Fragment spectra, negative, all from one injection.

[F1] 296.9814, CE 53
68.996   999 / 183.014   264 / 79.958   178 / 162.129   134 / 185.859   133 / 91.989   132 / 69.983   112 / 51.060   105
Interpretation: Ion formula C5H4F6NaO6-; adduct and structure open. Another ion of the same compound would help confirm this. (p = 0.91). Retention 0.4 min.

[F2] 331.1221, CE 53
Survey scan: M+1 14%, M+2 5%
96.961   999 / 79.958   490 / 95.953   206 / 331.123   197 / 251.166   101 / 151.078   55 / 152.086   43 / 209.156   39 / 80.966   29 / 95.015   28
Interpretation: C15H23O6S-; most likely C15H24O6S as [M-H]-. No structure assigned. (p = 0.95). Retention 0.7 min.

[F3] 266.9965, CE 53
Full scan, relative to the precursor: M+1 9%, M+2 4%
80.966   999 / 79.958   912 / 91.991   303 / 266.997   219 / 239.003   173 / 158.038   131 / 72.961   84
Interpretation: C11H7O6S-; most likely C11H8O6S as [M-H]-. No structure assigned. (p = 0.99). Retention 0.8 min.

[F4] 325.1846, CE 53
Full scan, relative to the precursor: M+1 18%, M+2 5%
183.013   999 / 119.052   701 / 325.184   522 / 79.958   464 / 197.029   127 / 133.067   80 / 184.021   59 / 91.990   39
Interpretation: C18H29O3S-; most likely C18H30O3S as [M-H]-. No structure assigned. (p = 0.98). Retention 1.0 min.
Chance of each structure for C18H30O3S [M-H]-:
- 4-dodecan-3-ylbenzenesulfonic acid, CCCCCCCCCC(CC)c1ccc(S(=O)(=O)O)cc1 (0.14)
- 2-dodecan-3-ylbenzenesulfonic acid, CCCCCCCCCC(CC)c1ccccc1S(=O)(=O)O (0.05)
- 4-dodecan-2-ylbenzenesulfonic acid, CCCCCCCCCCC(C)c1ccc(S(=O)(=O)O)cc1 (0.05)
- other (0.76)

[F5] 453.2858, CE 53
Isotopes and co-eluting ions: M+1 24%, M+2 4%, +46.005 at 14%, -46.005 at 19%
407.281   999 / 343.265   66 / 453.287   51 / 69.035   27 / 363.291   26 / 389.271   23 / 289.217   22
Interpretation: Putatively cholic acid (C24H40O5, [M+HCOO]-): CC(CCC(=O)O)C1CCC2C3C(O)CC4CC(O)CCC4(C)C3CC(O)C12C. Retention 1.0 min.

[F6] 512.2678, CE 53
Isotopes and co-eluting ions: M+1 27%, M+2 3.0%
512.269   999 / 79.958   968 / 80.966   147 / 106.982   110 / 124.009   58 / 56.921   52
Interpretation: C26H42NO7S-; most likely C26H43NO7S as [M-H]-. No structure assigned. (p = 0.99). Retention 1.0 min.
Chance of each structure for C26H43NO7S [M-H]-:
- CC(C=CC(=O)NCCS(=O)(=O)O)C1CCC2C3C(O)C(O)C4CC(O)CCC4(C)C3CCC12C (0.09)
- CC(CCC(=O)NCCS(=O)(=O)O)C1CCC2C3C(O)C=C4CC(O)CCC4(C)C3CC(O)C12C (in silico) (0.04)
- other (0.87)

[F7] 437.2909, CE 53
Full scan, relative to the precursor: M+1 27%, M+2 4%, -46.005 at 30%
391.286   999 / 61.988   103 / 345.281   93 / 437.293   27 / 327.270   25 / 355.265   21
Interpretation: Neutral formula C24H40O4 ([M+HCOO]-); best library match Deoxycholic acid, SMILES C1(O)CCC2(C)C(CCC3C2CC(O)C2(C)C(C(C)CCC(=O)O)CCC32)C1. Alternative with the same formula: Isodeoxycholic acid (CC(CCC(=O)O)C1CCC2C3C(O)CC4CCCCC4(C)C3CC(O)C12C). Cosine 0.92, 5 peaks. Retention 1.3 min.

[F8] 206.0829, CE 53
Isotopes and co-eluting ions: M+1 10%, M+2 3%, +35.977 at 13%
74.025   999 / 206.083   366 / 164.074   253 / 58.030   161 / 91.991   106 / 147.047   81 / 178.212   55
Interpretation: C11H13NO3, seen as [M-H]-; assigned to N-acetylphenylalanine, CC(=O)NC(Cc1ccccc1)C(=O)O. (p = 0.96). Retention 1.4 min.
Chance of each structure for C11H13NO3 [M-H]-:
- N-acetylphenylalanine, CC(=O)NC(Cc1ccccc1)C(=O)O (0.96)
- other (0.04)

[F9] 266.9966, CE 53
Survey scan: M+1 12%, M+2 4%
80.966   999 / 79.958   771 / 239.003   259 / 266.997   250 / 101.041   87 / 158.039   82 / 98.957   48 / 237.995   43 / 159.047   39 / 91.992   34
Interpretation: C11H7O6S-; most likely C11H8O6S as [M-H]-. No structure assigned. (p = 0.99). Retention 1.4 min.

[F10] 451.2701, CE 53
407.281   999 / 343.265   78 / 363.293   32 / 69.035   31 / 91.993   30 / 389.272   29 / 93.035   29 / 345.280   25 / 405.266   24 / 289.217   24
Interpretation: Ion formula C25H39O7-; adduct and structure open. (p = 0.99). Retention 1.5 min.

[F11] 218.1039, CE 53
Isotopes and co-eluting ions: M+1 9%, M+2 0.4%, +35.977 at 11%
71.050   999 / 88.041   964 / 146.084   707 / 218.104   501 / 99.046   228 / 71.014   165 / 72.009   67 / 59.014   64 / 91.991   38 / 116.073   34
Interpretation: Level 2: pantothenic acid | C9H17NO5 | [M-H]- | CC(C)(CO)C(O)C(=O)NCCC(=O)O. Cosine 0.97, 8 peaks. Retention 1.7 min.

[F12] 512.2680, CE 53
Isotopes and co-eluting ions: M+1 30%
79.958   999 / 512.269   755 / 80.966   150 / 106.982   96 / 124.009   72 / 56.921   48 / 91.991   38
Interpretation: C26H42NO7S-; most likely C26H43NO7S as [M-H]-. No structure assigned. (p = 0.99). Retention 1.8 min.
Chance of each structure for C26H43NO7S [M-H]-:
- CC(C=CC(=O)NCCS(=O)(=O)O)C1CCC2C3C(O)C(O)C4CC(O)CCC4(C)C3CCC12C (0.09)
- CC(CCC(=O)NCCS(=O)(=O)O)C1CCC2C3C(O)C=C4CC(O)CCC4(C)C3CC(O)C12C (in silico) (0.04)
- other (0.87)

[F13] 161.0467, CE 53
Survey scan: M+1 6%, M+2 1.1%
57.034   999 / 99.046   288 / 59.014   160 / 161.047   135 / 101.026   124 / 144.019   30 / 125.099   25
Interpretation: Ion formula C6H9O5-; adduct and structure open. (p = 0.91). Retention 2.2 min.

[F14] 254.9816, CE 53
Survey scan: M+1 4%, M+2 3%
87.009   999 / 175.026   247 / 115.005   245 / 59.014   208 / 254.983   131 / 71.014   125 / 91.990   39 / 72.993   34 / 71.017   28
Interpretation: C6H7O9S-; most likely C6H8O9S as [M-H]-. No structure assigned. (p = 0.98). Retention 4.4 min.
Chance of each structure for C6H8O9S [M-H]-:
- ascorbic acid 2-sulfate, O=C1OC(C(O)CO)C(O)=C1OS(=O)(=O)O (0.43)
- Ascorbic acid 3-sulfate, O=C1OC(C(O)CO)C(OS(=O)(=O)O)=C1O (0.20)
- other (0.37)

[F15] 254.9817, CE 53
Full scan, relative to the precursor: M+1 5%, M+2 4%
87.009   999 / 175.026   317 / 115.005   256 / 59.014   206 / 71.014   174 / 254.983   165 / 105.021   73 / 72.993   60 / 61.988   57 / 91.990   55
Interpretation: C6H7O9S-; most likely C6H8O9S as [M-H]-. No structure assigned. (p = 0.96). Retention 4.8 min.
Chance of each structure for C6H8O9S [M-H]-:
- ascorbic acid 2-sulfate, O=C1OC(C(O)CO)C(O)=C1OS(=O)(=O)O (0.43)
- Ascorbic acid 3-sulfate, O=C1OC(C(O)CO)C(OS(=O)(=O)O)=C1O (0.20)
- other (0.37)

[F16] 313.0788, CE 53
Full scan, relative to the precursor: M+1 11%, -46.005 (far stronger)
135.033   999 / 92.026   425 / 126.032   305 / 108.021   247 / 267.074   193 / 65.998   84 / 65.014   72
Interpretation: Ion formula C11H13N4O7-; adduct and structure open. (p = 1.00). Retention 7.3 min.

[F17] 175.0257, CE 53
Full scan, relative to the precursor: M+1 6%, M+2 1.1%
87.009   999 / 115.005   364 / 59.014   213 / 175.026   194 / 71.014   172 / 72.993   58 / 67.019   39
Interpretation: Ion formula C6H7O6-; adduct and structure open. (p = 0.90). Retention 7.6 min.

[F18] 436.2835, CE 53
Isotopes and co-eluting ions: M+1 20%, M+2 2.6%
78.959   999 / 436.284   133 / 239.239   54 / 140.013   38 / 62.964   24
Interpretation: C21H43NO6P-; most likely C21H44NO6P as [M-H]-. No structure assigned. (p = 1.00). Retention 7.7 min.

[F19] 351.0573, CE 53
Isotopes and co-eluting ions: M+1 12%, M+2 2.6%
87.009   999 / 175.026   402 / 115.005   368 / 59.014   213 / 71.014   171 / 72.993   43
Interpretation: Ion formula C12H15O12-; adduct and structure open. (p = 1.00). Retention 7.8 min.

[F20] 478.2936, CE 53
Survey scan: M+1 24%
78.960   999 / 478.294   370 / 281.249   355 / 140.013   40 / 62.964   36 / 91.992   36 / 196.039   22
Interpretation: [M-H]- of LPE 18:1, C23H46NO7P (rule-based lipid annotation). Retention 7.8 min.

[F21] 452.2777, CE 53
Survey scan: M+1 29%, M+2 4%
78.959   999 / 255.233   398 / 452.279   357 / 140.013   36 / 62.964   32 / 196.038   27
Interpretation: Fragments are those of a lysophosphatidylethanolamine. Mass fits LPE 16:0, C21H44NO7P, as [M-H]-. Retention 7.8 min.

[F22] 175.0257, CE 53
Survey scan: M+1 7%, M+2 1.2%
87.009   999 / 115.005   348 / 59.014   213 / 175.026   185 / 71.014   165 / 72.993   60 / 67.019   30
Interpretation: Ion formula C6H7O6-; adduct and structure open. (p = 0.90). Retention 8.0 min.

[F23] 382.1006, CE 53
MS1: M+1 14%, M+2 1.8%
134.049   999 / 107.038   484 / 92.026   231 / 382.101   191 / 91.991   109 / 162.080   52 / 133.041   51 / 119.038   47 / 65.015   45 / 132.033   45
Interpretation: Ion formula C14H16N5O8-; adduct and structure open. (p = 1.00). Retention 8.2 min.
Chance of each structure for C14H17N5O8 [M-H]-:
- S-N6-succinyladenosine, O=C(O)CC(Nc1ncnc2c1ncn2C1OC(CO)C(O)C1O)C(=O)O (0.37)
- other (0.63)

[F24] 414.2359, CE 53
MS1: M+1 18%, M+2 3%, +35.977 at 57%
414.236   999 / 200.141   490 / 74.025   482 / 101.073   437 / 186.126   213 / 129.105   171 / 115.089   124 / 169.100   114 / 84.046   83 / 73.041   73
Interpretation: C18H32N5O6-; most likely C18H33N5O6 as [M-H]-. No structure assigned. (p = 0.95). Retention 8.9 min.
Chance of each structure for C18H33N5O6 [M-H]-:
- CCC(C)C(N)C(=O)NCC(=O)NC(C(=O)NC(C)C(=O)NCC(=O)O)C(C)C (0.15)
- CC(NC(=O)C(N)C(C)C)C(=O)NC(C(=O)NC(C)C(=O)NCC(=O)O)C(C)C (0.07)
- CC(C)CC(N)C(=O)NCC(=O)NC(C(=O)NC(C)C(=O)NCC(=O)O)C(C)C (in silico) (0.03)
- other (0.75)

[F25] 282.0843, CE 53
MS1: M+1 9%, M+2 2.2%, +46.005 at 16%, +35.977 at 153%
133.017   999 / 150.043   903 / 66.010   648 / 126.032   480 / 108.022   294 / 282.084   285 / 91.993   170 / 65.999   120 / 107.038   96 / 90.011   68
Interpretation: Level 2: Guanosine | C10H13N5O5 | [M-H]- | O=c1nc(N)[nH]c2c1ncn2C1OC(CO)C(O)C1O. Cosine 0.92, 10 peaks. Retention 8.9 min.

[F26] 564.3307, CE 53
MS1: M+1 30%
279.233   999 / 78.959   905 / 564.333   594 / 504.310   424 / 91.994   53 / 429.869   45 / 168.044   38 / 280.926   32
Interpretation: Fragments are those of a lysophosphatidylcholine. Mass fits LPC 18:2, C26H50NO7P, as [M+HCOO]-. Retention 8.9 min.

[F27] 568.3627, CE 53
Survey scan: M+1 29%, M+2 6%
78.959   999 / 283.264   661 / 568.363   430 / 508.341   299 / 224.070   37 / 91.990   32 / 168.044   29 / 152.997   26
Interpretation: [M+HCOO]- of LPC 18:0, C26H54NO7P (rule-based lipid annotation). Branching and the place of the chain on the backbone are not determined. Retention 9.0 min.

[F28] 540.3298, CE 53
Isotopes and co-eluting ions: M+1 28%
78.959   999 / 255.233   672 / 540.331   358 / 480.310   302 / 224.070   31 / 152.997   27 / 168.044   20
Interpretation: [M+HCOO]- of LPC 16:0, C24H50NO7P (rule-based lipid annotation). Retention 9.0 min.

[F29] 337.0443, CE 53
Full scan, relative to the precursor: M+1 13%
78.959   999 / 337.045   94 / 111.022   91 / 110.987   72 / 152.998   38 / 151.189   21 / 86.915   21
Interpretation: C10H14N2O9P-; most likely C10H15N2O9P as [M-H]-. No structure assigned. Class: Pyrimidine nucleotides. (p = 0.98). Retention 10.3 min.
Chance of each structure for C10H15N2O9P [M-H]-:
- COP(=O)(O)OCC1OC(n2ccc(=O)[nH]c2=O)C(O)C1O (0.48)
- COP(=O)(O)OC1C(CO)OC(n2ccc(=O)[nH]c2=O)C1O (0.03)
- other (0.49)

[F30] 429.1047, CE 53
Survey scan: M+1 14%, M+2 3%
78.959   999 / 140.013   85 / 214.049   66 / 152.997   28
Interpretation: Ion formula C10H27N2O12P2-; adduct and structure open. (p = 0.97). Retention 12.7 min.
Chance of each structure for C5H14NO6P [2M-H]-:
- glycerol-3-phosphoethanolamine, NCCOP(=O)(O)OCC(O)CO (0.30)
- other (0.70)

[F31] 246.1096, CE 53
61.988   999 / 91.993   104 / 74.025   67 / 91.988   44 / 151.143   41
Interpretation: Ion formula C9H16N3O5-; adduct and structure open. (p = 0.99). Retention 12.7 min.

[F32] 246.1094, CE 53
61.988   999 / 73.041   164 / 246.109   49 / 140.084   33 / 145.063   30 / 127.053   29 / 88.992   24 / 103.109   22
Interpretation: Ion formula C9H16N3O5-; adduct and structure open. (p = 0.98). Retention 13.2 min.

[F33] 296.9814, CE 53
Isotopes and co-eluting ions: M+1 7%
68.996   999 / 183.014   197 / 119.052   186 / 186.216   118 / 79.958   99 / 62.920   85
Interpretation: Ion formula C5H4F6NaO6-; adduct and structure open. Another ion of the same compound would help confirm this. (p = 0.95). Retention 31.7 min.

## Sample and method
Mass spectrometer: Thermo Q Exactive Orbitrap
Run type: pooled QC
This injection: sample source: Quality Control; chromatography: HILIC; Merck SeQuant ZIC-HILIC (150 x 2.1 mm, 5 µm); material: Duodenum; treatment group: Quality Control
Title: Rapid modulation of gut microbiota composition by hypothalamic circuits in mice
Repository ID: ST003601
